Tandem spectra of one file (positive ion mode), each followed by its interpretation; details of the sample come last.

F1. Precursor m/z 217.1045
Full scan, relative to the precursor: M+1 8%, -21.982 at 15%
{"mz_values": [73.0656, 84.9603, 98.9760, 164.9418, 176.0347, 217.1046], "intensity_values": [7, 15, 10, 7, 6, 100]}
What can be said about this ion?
Unknown. Retention 932 s. Energy setting: 30.

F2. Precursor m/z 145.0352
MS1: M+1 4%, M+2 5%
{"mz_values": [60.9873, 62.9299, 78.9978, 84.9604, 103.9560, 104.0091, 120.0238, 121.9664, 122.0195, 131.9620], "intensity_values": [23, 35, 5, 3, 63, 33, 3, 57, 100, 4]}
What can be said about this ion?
No confident match or formula. Retention 939 s. Energy setting: 30.

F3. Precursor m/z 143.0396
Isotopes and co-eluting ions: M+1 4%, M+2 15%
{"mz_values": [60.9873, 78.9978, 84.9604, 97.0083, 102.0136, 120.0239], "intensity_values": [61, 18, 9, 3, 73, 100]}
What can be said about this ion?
Not annotated. Retention 940 s. Energy setting: 30.

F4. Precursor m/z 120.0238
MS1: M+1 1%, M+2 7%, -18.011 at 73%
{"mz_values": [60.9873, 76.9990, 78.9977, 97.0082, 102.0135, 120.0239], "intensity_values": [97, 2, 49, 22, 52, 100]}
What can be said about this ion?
No confident match or formula. Retention 940 s. Energy setting: 30.

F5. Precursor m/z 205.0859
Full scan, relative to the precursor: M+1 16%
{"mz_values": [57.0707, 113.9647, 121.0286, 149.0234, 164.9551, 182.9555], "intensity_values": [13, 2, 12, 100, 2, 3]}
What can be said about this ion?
Composition C12H13O3+; not identified further. Class: Benzene and substituted derivatives. (p = 1.00). Retention 947 s. Energy setting: 30.
Assigned peaks: 149.0234: C8H5O3+ (C4H8 lost); 121.0286: C7H5O2+ (C5H8O lost); 57.0707: C4H9+ (C8H4O3 lost)

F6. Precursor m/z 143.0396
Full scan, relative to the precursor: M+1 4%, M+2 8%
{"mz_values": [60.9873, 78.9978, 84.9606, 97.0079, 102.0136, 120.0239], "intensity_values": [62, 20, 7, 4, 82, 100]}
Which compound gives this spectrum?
Not annotated. Retention 947 s. Energy setting: 30.

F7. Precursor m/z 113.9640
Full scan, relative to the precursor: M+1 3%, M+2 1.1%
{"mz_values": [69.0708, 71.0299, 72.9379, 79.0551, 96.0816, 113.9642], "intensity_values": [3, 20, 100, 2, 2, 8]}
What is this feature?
Unknown. Retention 947 s. Energy setting: 30.

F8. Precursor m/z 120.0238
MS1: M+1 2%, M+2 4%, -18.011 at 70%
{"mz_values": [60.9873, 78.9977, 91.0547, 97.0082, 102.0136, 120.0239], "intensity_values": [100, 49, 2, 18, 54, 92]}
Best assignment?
Unknown. Retention 948 s. Energy setting: 30.

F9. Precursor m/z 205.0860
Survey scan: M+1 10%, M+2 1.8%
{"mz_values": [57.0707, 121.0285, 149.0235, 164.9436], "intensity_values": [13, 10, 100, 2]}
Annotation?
Composition C12H13O3+; not identified further. Class: Benzene and substituted derivatives. (p = 1.00). Retention 954 s. Energy setting: 30.
Assigned peaks: 149.0235: C8H5O3+ (C4H8 lost); 121.0285: C7H5O2+ (C5H8O lost); 57.0707: C4H9+ (C8H4O3 lost)

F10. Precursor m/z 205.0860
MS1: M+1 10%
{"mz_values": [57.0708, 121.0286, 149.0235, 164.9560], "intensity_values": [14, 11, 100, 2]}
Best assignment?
Composition C12H13O3+; not identified further. Class: Benzene and substituted derivatives. (p = 1.00). Retention 965 s. Energy setting: 30.
Assigned peaks: 149.0235: C8H5O3+ (C4H8 lost); 121.0286: C7H5O2+ (C5H8O lost); 57.0708: C4H9+ (C8H4O3 lost)

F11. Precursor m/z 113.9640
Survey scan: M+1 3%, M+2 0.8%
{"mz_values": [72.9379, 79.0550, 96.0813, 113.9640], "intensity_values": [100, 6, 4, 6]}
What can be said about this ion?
Unassigned. Retention 970 s. Energy setting: 30.

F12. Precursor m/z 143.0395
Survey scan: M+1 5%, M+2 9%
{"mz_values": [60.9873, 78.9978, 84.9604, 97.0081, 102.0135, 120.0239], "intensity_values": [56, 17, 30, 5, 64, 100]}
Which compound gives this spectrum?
No confident match or formula. Retention 970 s. Energy setting: 30.

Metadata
Organism: Homo sapiens
Mass spectrometer: Thermo Q Exactive Orbitrap
This injection: time: 24 h; method: positive mode, reversed phase; material: cultured cells; strain: 5637 bladder cancer cell line; chromatography: Reversed phase; Acquity UPLC HSS T3 (150 x 2.1mm,1.8um); treatment: Hypoxia plus glucose restriction
Data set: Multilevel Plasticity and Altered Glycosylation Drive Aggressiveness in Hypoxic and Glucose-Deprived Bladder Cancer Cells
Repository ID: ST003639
